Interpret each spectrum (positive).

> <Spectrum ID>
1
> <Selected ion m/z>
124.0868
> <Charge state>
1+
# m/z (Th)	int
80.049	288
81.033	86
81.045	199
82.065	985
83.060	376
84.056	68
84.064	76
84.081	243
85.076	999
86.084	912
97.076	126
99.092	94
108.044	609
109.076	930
The ion is C6H10N3+. Retention time: 11.4 min.
Peaks: 97.076 C5H9N2+ (HCN lost) | 85.076 C4H9N2+ (C2HN lost) | 84.081 C5H10N+ (CN2 lost) | 84.056 C3H6N3+ (C3H4 lost) | 83.060 C4H7N2+ (C2H3N lost) | 82.065 C5H8N+ (CH2N2 lost) | 81.045 C4H5N2+ (C2H5N lost) | 80.049 C5H6N+ (CH4N2 lost)

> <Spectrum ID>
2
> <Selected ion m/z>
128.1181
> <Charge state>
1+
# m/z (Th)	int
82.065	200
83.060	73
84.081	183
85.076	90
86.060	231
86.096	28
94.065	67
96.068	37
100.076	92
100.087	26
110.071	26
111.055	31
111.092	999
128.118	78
C6H14N3+; most likely C6H13N3 as [M+H]+. No structure assigned. Retention time: 11.3 min.
Peaks: 128.118 C6H14N3+ precursor | 111.092 C6H11N2+ (NH3 lost) | 85.076 C4H9N2+ (C2H5N lost) | 84.081 C5H10N+ (CH4N2 lost) | 83.060 C4H7N2+ (C2H7N lost) | 82.065 C5H8N+ (CH6N2 lost)

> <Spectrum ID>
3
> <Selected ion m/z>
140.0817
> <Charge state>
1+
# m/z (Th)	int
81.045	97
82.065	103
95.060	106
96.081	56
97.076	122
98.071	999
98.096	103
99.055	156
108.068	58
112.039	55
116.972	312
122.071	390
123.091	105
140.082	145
C6H10N3O+; most likely C6H9N3O as [M+H]+. No structure assigned. Likely class: Organonitrogen compounds. Retention time: 11.4 min.
Peaks: 140.082 C6H10N3O+ precursor | 122.071 C6H8N3+ (H2O lost) | 99.055 C4H7N2O+ (C2H3N lost) | 98.071 C4H8N3+ (C2H2O lost) | 97.076 C5H9N2+ (HNCO lost) | 95.060 C5H7N2+ (CH3NO lost) | 82.065 C5H8N+ (CH2N2O lost) | 81.045 C4H5N2+ (C2H5NO lost)
Possible structures for C6H9N3O [M+H]+ (probability): 21% N-(2-methylpyrazol-3-yl)acetamide, CC(=O)Nc1ccnn1C | 6% 4-Amino-5-hydroxymethyl-2-methylpyrimidine, Cc1ncc(CO)c(=N)[nH]1 | 73% not listed

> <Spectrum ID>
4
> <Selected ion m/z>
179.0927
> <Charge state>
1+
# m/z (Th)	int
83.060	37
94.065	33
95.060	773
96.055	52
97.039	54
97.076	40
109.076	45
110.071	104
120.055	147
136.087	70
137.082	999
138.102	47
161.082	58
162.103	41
The ion is C8H11N4O+. Retention time: 11.5 min.
Peaks: 161.082 C8H9N4+ (H2O lost) | 137.082 C6H9N4+ (C2H2O lost) | 136.087 C7H10N3+ (HNCO lost) | 120.055 C6H6N3+ (C2H5NO lost) | 110.071 C5H8N3+ (C3H3NO lost) | 109.076 C6H9N2+ (C2H2N2O lost) | 97.039 C4H5N2O+ (C4H6N2 lost) | 96.055 C4H6N3+ (C4H5NO lost) | 95.060 C5H7N2+ (C3H4N2O lost)

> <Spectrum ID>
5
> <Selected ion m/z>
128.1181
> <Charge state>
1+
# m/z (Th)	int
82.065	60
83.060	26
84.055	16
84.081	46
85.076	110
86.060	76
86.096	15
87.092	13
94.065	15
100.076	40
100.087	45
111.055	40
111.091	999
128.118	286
C6H14N3+; most likely C6H13N3 as [M+H]+. No structure assigned. Retention time: 11.4 min.
Peaks: 128.118 C6H14N3+ precursor | 111.091 C6H11N2+ (NH3 lost) | 100.087 C4H10N3+ (C2H4 lost) | 85.076 C4H9N2+ (C2H5N lost) | 84.081 C5H10N+ (CH4N2 lost) | 82.065 C5H8N+ (CH6N2 lost)

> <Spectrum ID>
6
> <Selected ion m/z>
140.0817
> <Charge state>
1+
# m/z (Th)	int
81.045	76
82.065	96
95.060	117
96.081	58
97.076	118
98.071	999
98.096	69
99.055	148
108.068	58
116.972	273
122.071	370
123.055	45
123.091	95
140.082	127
C6H10N3O+; most likely C6H9N3O as [M+H]+. No structure assigned. Retention time: 11.3 min.
Peaks: 140.082 C6H10N3O+ precursor | 123.055 C6H7N2O+ (NH3 lost) | 122.071 C6H8N3+ (H2O lost) | 99.055 C4H7N2O+ (C2H3N lost) | 98.071 C4H8N3+ (C2H2O lost) | 97.076 C5H9N2+ (HNCO lost) | 95.060 C5H7N2+ (CH3NO lost) | 82.065 C5H8N+ (CH2N2O lost) | 81.045 C4H5N2+ (C2H5NO lost)

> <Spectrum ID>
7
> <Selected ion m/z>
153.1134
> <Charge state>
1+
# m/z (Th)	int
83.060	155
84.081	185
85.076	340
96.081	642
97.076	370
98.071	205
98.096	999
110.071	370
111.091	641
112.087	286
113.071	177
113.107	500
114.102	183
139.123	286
The ion is C7H13N4+. Retention time: 11.4 min.
Peaks: 114.102 C5H12N3+ (C2HN lost) | 113.107 C6H13N2+ (CN2 lost) | 112.087 C5H10N3+ (C2H3N lost) | 111.091 C6H11N2+ (CH2N2 lost) | 110.071 C5H8N3+ (C2H5N lost) | 98.096 C6H12N+ (CHN3 lost) | 98.071 C4H8N3+ (C3H5N lost) | 97.076 C5H9N2+ (C2H4N2 lost) | 96.081 C6H10N+ (CH3N3 lost) | 85.076 C4H9N2+ (C3H4N2 lost) | 84.081 C5H10N+ (C2H3N3 lost) | 83.060 C4H7N2+ (C3H6N2 lost)

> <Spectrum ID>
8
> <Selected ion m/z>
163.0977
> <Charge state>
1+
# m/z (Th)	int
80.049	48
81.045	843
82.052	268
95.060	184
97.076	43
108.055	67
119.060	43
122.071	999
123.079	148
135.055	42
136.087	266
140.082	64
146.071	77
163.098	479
The ion is C8H11N4+. Retention time: 11.3 min.
Peaks: 163.098 C8H11N4+ precursor | 146.071 C8H8N3+ (NH3 lost) | 136.087 C7H10N3+ (HCN lost) | 123.079 C6H9N3+• | 122.071 C6H8N3+ (C2H3N lost) | 119.060 C7H7N2+ (CH4N2 lost) | 108.055 C5H6N3+ (C3H5N lost) | 97.076 C5H9N2+ (C3H2N2 lost) | 95.060 C5H7N2+ (C3H4N2 lost) | 81.045 C4H5N2+ (C4H6N2 lost) | 80.049 C5H6N+ (C3H5N3 lost)

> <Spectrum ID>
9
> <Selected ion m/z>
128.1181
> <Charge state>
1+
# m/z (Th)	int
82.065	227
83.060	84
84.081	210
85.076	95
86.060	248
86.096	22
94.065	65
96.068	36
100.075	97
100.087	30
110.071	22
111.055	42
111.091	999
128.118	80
C6H14N3+; most likely C6H13N3 as [M+H]+. No structure assigned. Retention time: 11.5 min.
Peaks: 128.118 C6H14N3+ precursor | 111.091 C6H11N2+ (NH3 lost) | 85.076 C4H9N2+ (C2H5N lost) | 84.081 C5H10N+ (CH4N2 lost) | 83.060 C4H7N2+ (C2H7N lost) | 82.065 C5H8N+ (CH6N2 lost)

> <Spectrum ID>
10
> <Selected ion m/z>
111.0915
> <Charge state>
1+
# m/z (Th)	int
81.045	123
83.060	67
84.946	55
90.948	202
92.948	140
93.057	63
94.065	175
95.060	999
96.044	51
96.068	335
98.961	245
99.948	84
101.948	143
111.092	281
The ion is C6H11N2+. Retention time: 11.3 min.
Peaks: 111.092 C6H11N2+ precursor | 95.060 C5H7N2+ (CH4 lost) | 94.065 C6H8N+ (NH3 lost) | 83.060 C4H7N2+ (C2H4 lost) | 81.045 C4H5N2+ (C2H6 lost)

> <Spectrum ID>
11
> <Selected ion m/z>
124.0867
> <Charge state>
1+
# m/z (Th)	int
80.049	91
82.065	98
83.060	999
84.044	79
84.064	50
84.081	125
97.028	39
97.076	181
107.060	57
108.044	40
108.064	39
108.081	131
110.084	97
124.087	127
The ion is C6H10N3+. Retention time: 11.5 min.
Peaks: 124.087 C6H10N3+ precursor | 107.060 C6H7N2+ (NH3 lost) | 97.076 C5H9N2+ (HCN lost) | 84.081 C5H10N+ (CN2 lost) | 83.060 C4H7N2+ (C2H3N lost) | 82.065 C5H8N+ (CH2N2 lost) | 80.049 C5H6N+ (CH4N2 lost)

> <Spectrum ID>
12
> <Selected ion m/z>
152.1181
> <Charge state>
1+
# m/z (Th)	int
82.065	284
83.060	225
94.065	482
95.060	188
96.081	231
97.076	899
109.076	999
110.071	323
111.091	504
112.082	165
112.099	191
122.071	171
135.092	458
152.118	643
The ion is C8H14N3+. Retention time: 11.5 min.
Peaks: 152.118 C8H14N3+ precursor | 135.092 C8H11N2+ (NH3 lost) | 122.071 C6H8N3+ (C2H6 lost) | 111.091 C6H11N2+ (C2H3N lost) | 110.071 C5H8N3+ (C3H6 lost) | 109.076 C6H9N2+ (C2H5N lost) | 97.076 C5H9N2+ (C3H5N lost) | 96.081 C6H10N+ (C2H4N2 lost) | 95.060 C5H7N2+ (C3H7N lost) | 94.065 C6H8N+ (C2H6N2 lost) | 83.060 C4H7N2+ (C4H7N lost) | 82.065 C5H8N+ (C3H6N2 lost)

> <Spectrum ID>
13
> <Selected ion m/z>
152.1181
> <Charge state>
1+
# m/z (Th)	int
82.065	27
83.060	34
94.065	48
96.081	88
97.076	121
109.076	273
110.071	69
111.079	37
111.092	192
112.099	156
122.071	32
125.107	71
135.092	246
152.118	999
The ion is C8H14N3+. Retention time: 11.3 min.
Peaks: 152.118 C8H14N3+ precursor | 135.092 C8H11N2+ (NH3 lost) | 125.107 C7H13N2+ (HCN lost) | 122.071 C6H8N3+ (C2H6 lost) | 111.092 C6H11N2+ (C2H3N lost) | 110.071 C5H8N3+ (C3H6 lost) | 109.076 C6H9N2+ (C2H5N lost) | 97.076 C5H9N2+ (C3H5N lost) | 96.081 C6H10N+ (C2H4N2 lost) | 94.065 C6H8N+ (C2H6N2 lost) | 83.060 C4H7N2+ (C4H7N lost) | 82.065 C5H8N+ (C3H6N2 lost)

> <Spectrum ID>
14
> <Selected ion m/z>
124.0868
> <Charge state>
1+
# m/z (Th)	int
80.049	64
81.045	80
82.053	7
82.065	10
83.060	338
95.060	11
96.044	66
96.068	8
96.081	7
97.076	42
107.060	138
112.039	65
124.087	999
The ion is C6H10N3+. Retention time: 11.4 min.
Peaks: 124.087 C6H10N3+ precursor | 107.060 C6H7N2+ (NH3 lost) | 97.076 C5H9N2+ (HCN lost) | 83.060 C4H7N2+ (C2H3N lost) | 81.045 C4H5N2+ (C2H5N lost) | 80.049 C5H6N+ (CH4N2 lost)

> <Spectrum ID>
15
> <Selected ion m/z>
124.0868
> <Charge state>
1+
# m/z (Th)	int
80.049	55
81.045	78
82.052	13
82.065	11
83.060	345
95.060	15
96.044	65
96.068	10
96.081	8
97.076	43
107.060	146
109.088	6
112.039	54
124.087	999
The ion is C6H10N3+. Retention time: 11.4 min.
Peaks: 124.087 C6H10N3+ precursor | 107.060 C6H7N2+ (NH3 lost) | 97.076 C5H9N2+ (HCN lost) | 95.060 C5H7N2+ (CH3N lost) | 83.060 C4H7N2+ (C2H3N lost) | 81.045 C4H5N2+ (C2H5N lost) | 80.049 C5H6N+ (CH4N2 lost)

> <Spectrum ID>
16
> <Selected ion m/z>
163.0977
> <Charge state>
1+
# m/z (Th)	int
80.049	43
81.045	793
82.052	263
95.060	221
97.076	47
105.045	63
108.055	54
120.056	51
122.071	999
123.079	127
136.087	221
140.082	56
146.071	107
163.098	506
The ion is C8H11N4+. Retention time: 11.5 min.
Peaks: 163.098 C8H11N4+ precursor | 146.071 C8H8N3+ (NH3 lost) | 136.087 C7H10N3+ (HCN lost) | 123.079 C6H9N3+• | 122.071 C6H8N3+ (C2H3N lost) | 120.056 C6H6N3+ (C2H5N lost) | 108.055 C5H6N3+ (C3H5N lost) | 105.045 C6H5N2+ (C2H6N2 lost) | 97.076 C5H9N2+ (C3H2N2 lost) | 95.060 C5H7N2+ (C3H4N2 lost) | 81.045 C4H5N2+ (C4H6N2 lost) | 80.049 C5H6N+ (C3H5N3 lost)

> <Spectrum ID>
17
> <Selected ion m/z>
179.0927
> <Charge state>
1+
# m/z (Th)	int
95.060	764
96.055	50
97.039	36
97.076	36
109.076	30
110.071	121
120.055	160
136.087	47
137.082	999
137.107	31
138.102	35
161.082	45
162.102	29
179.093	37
The ion is C8H11N4O+. Retention time: 11.3 min.
Peaks: 179.093 C8H11N4O+ precursor | 161.082 C8H9N4+ (H2O lost) | 137.082 C6H9N4+ (C2H2O lost) | 136.087 C7H10N3+ (HNCO lost) | 120.055 C6H6N3+ (C2H5NO lost) | 110.071 C5H8N3+ (C3H3NO lost) | 96.055 C4H6N3+ (C4H5NO lost) | 95.060 C5H7N2+ (C3H4N2O lost)

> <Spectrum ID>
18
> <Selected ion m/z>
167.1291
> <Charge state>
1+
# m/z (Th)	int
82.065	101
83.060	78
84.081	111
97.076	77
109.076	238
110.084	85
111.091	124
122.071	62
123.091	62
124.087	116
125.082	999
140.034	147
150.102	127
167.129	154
The ion is C8H15N4+. Retention time: 11.3 min.
Peaks: 167.129 C8H15N4+ precursor | 150.102 C8H12N3+ (NH3 lost) | 125.082 C5H9N4+ (C3H6 lost) | 124.087 C6H10N3+ (C2H5N lost) | 123.091 C7H11N2+ (CH4N2 lost) | 122.071 C6H8N3+ (C2H7N lost) | 111.091 C6H11N2+ (C2H4N2 lost) | 109.076 C6H9N2+ (C2H6N2 lost) | 97.076 C5H9N2+ (C3H6N2 lost) | 84.081 C5H10N+ (C3H5N3 lost) | 83.060 C4H7N2+ (C4H8N2 lost) | 82.065 C5H8N+ (C3H7N3 lost)

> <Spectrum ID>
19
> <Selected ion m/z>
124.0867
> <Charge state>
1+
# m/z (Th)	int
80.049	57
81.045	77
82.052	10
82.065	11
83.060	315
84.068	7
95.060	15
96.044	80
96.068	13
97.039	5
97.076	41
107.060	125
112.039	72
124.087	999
The ion is C6H10N3+. Retention time: 11.3 min.
Peaks: 124.087 C6H10N3+ precursor | 107.060 C6H7N2+ (NH3 lost) | 97.076 C5H9N2+ (HCN lost) | 95.060 C5H7N2+ (CH3N lost) | 83.060 C4H7N2+ (C2H3N lost) | 81.045 C4H5N2+ (C2H5N lost) | 80.049 C5H6N+ (CH4N2 lost)

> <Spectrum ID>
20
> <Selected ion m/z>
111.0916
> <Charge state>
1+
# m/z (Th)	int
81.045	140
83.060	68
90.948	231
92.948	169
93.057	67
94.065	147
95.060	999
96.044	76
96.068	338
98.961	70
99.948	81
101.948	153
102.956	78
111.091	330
The ion is C6H11N2+. Retention time: 11.4 min.
Peaks: 111.091 C6H11N2+ precursor | 95.060 C5H7N2+ (CH4 lost) | 94.065 C6H8N+ (NH3 lost) | 83.060 C4H7N2+ (C2H4 lost) | 81.045 C4H5N2+ (C2H6 lost)

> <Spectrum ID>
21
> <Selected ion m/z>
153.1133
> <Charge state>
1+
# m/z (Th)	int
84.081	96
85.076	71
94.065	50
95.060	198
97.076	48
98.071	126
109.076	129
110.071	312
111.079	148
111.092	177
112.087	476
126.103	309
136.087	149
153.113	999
The ion is C7H13N4+. Retention time: 11.3 min.
Peaks: 153.113 C7H13N4+ precursor | 136.087 C7H10N3+ (NH3 lost) | 126.103 C6H12N3+ (HCN lost) | 112.087 C5H10N3+ (C2H3N lost) | 111.092 C6H11N2+ (CH2N2 lost) | 110.071 C5H8N3+ (C2H5N lost) | 109.076 C6H9N2+ (CH4N2 lost) | 98.071 C4H8N3+ (C3H5N lost) | 97.076 C5H9N2+ (C2H4N2 lost) | 95.060 C5H7N2+ (C2H6N2 lost) | 94.065 C6H8N+ (CH5N3 lost) | 85.076 C4H9N2+ (C3H4N2 lost) | 84.081 C5H10N+ (C2H3N3 lost)

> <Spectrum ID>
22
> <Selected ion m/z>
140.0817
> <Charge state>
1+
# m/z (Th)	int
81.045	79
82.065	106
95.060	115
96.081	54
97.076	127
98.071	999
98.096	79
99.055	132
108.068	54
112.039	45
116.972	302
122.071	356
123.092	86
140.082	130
C6H10N3O+; most likely C6H9N3O as [M+H]+. No structure assigned. Likely class: Organonitrogen compounds. Retention time: 11.5 min.
Peaks: 140.082 C6H10N3O+ precursor | 122.071 C6H8N3+ (H2O lost) | 99.055 C4H7N2O+ (C2H3N lost) | 98.071 C4H8N3+ (C2H2O lost) | 97.076 C5H9N2+ (HNCO lost) | 95.060 C5H7N2+ (CH3NO lost) | 82.065 C5H8N+ (CH2N2O lost) | 81.045 C4H5N2+ (C2H5NO lost)

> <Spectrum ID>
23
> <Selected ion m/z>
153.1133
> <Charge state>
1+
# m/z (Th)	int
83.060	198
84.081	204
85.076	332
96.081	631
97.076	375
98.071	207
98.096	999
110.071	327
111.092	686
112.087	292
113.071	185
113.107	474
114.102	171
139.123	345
The ion is C7H13N4+. Retention time: 11.3 min.
Peaks: 114.102 C5H12N3+ (C2HN lost) | 113.107 C6H13N2+ (CN2 lost) | 112.087 C5H10N3+ (C2H3N lost) | 111.092 C6H11N2+ (CH2N2 lost) | 110.071 C5H8N3+ (C2H5N lost) | 98.096 C6H12N+ (CHN3 lost) | 98.071 C4H8N3+ (C3H5N lost) | 97.076 C5H9N2+ (C2H4N2 lost) | 96.081 C6H10N+ (CH3N3 lost) | 85.076 C4H9N2+ (C3H4N2 lost) | 84.081 C5H10N+ (C2H3N3 lost) | 83.060 C4H7N2+ (C3H6N2 lost)

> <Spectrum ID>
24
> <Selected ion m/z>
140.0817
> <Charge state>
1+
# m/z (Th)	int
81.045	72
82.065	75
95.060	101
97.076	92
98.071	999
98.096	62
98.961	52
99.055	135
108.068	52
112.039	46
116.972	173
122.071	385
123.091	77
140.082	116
C6H10N3O+; most likely C6H9N3O as [M+H]+. No structure assigned. Likely class: Organonitrogen compounds. Retention time: 11.3 min.
Peaks: 140.082 C6H10N3O+ precursor | 122.071 C6H8N3+ (H2O lost) | 99.055 C4H7N2O+ (C2H3N lost) | 98.071 C4H8N3+ (C2H2O lost) | 97.076 C5H9N2+ (HNCO lost) | 95.060 C5H7N2+ (CH3NO lost) | 82.065 C5H8N+ (CH2N2O lost) | 81.045 C4H5N2+ (C2H5NO lost)
Possible structures for C6H9N3O [M+H]+ (probability): 21% N-(2-methylpyrazol-3-yl)acetamide, CC(=O)Nc1ccnn1C | 6% 4-Amino-5-hydroxymethyl-2-methylpyrimidine, Cc1ncc(CO)c(=N)[nH]1 | 73% not listed

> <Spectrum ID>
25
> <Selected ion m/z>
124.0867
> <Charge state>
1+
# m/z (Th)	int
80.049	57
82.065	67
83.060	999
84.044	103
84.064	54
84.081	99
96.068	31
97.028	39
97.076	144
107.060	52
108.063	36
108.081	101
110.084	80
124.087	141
The ion is C6H10N3+. Retention time: 11.3 min.
Peaks: 124.087 C6H10N3+ precursor | 107.060 C6H7N2+ (NH3 lost) | 97.076 C5H9N2+ (HCN lost) | 84.081 C5H10N+ (CN2 lost) | 83.060 C4H7N2+ (C2H3N lost) | 82.065 C5H8N+ (CH2N2 lost) | 80.049 C5H6N+ (CH4N2 lost)

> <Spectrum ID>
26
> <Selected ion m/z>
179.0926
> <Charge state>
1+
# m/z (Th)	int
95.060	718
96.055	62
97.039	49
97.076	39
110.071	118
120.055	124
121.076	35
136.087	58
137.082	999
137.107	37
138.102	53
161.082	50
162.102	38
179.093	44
The ion is C8H11N4O+. Retention time: 11.4 min.
Peaks: 179.093 C8H11N4O+ precursor | 161.082 C8H9N4+ (H2O lost) | 137.082 C6H9N4+ (C2H2O lost) | 136.087 C7H10N3+ (HNCO lost) | 120.055 C6H6N3+ (C2H5NO lost) | 110.071 C5H8N3+ (C3H3NO lost) | 97.039 C4H5N2O+ (C4H6N2 lost) | 96.055 C4H6N3+ (C4H5NO lost) | 95.060 C5H7N2+ (C3H4N2O lost)

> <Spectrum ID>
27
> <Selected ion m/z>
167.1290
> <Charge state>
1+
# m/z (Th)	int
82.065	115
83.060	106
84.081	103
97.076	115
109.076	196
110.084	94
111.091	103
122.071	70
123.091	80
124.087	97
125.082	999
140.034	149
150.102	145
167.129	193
The ion is C8H15N4+. Retention time: 11.4 min.
Peaks: 167.129 C8H15N4+ precursor | 150.102 C8H12N3+ (NH3 lost) | 125.082 C5H9N4+ (C3H6 lost) | 124.087 C6H10N3+ (C2H5N lost) | 123.091 C7H11N2+ (CH4N2 lost) | 122.071 C6H8N3+ (C2H7N lost) | 111.091 C6H11N2+ (C2H4N2 lost) | 109.076 C6H9N2+ (C2H6N2 lost) | 97.076 C5H9N2+ (C3H6N2 lost) | 84.081 C5H10N+ (C3H5N3 lost) | 83.060 C4H7N2+ (C4H8N2 lost) | 82.065 C5H8N+ (C3H7N3 lost)

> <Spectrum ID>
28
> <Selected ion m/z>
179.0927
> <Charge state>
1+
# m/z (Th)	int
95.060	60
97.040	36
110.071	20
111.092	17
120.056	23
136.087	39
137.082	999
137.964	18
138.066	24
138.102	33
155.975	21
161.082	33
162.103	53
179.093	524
The ion is C8H11N4O+. Retention time: 11.3 min.
Peaks: 179.093 C8H11N4O+ precursor | 137.082 C6H9N4+ (C2H2O lost) | 95.060 C5H7N2+ (C3H4N2O lost)

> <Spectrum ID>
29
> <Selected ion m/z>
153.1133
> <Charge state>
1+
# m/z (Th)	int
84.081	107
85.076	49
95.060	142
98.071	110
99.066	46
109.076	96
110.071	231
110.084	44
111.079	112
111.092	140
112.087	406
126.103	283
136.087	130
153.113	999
The ion is C7H13N4+. Retention time: 11.5 min.
Peaks: 153.113 C7H13N4+ precursor | 136.087 C7H10N3+ (NH3 lost) | 126.103 C6H12N3+ (HCN lost) | 112.087 C5H10N3+ (C2H3N lost) | 111.092 C6H11N2+ (CH2N2 lost) | 110.071 C5H8N3+ (C2H5N lost) | 109.076 C6H9N2+ (CH4N2 lost) | 98.071 C4H8N3+ (C3H5N lost) | 95.060 C5H7N2+ (C2H6N2 lost) | 85.076 C4H9N2+ (C3H4N2 lost) | 84.081 C5H10N+ (C2H3N3 lost)

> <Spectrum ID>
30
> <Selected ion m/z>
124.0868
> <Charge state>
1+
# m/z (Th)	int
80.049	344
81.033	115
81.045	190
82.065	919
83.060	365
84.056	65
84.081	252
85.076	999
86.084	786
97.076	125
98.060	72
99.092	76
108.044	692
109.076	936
The ion is C6H10N3+. Retention time: 11.5 min.
Peaks: 97.076 C5H9N2+ (HCN lost) | 85.076 C4H9N2+ (C2HN lost) | 84.081 C5H10N+ (CN2 lost) | 84.056 C3H6N3+ (C3H4 lost) | 83.060 C4H7N2+ (C2H3N lost) | 82.065 C5H8N+ (CH2N2 lost) | 81.045 C4H5N2+ (C2H5N lost) | 80.049 C5H6N+ (CH4N2 lost)

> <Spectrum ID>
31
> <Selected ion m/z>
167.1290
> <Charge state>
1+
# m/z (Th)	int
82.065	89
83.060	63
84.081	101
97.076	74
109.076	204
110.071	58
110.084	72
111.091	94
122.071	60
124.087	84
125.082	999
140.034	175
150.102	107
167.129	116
The ion is C8H15N4+. Retention time: 11.5 min.
Peaks: 167.129 C8H15N4+ precursor | 150.102 C8H12N3+ (NH3 lost) | 125.082 C5H9N4+ (C3H6 lost) | 124.087 C6H10N3+ (C2H5N lost) | 122.071 C6H8N3+ (C2H7N lost) | 111.091 C6H11N2+ (C2H4N2 lost) | 110.071 C5H8N3+ (C3H7N lost) | 109.076 C6H9N2+ (C2H6N2 lost) | 97.076 C5H9N2+ (C3H6N2 lost) | 84.081 C5H10N+ (C3H5N3 lost) | 83.060 C4H7N2+ (C4H8N2 lost) | 82.065 C5H8N+ (C3H7N3 lost)

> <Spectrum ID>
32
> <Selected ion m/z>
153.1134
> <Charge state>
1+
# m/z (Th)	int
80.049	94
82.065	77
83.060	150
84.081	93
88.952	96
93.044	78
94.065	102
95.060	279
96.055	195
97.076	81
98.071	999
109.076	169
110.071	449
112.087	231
C7H13N4+; most likely C7H12N4 as [M+H]+. No structure assigned. Retention time: 11.4 min.
Peaks: 112.087 C5H10N3+ (C2H3N lost) | 110.071 C5H8N3+ (C2H5N lost) | 109.076 C6H9N2+ (CH4N2 lost) | 98.071 C4H8N3+ (C3H5N lost) | 97.076 C5H9N2+ (C2H4N2 lost) | 96.055 C4H6N3+ (C3H7N lost) | 95.060 C5H7N2+ (C2H6N2 lost) | 94.065 C6H8N+ (CH5N3 lost) | 93.044 C5H5N2+ (C2H8N2 lost) | 84.081 C5H10N+ (C2H3N3 lost) | 83.060 C4H7N2+ (C3H6N2 lost) | 82.065 C5H8N+ (C2H5N3 lost) | 80.049 C5H6N+ (C2H7N3 lost)

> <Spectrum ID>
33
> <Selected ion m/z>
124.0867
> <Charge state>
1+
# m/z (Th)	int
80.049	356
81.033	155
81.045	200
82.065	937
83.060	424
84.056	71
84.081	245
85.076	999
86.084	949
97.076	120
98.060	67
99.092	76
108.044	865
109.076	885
The ion is C6H10N3+. Retention time: 11.3 min.
Peaks: 97.076 C5H9N2+ (HCN lost) | 85.076 C4H9N2+ (C2HN lost) | 84.081 C5H10N+ (CN2 lost) | 84.056 C3H6N3+ (C3H4 lost) | 83.060 C4H7N2+ (C2H3N lost) | 82.065 C5H8N+ (CH2N2 lost) | 81.045 C4H5N2+ (C2H5N lost) | 80.049 C5H6N+ (CH4N2 lost)

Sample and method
Acquired on: Orbitrap Fusion
Method: positive mode, Orbitrap Fusion
Run type: standard
Material: globomycin standard
Project: Globomycin standard mass spectrums positive and negative mode MS and MS/MS
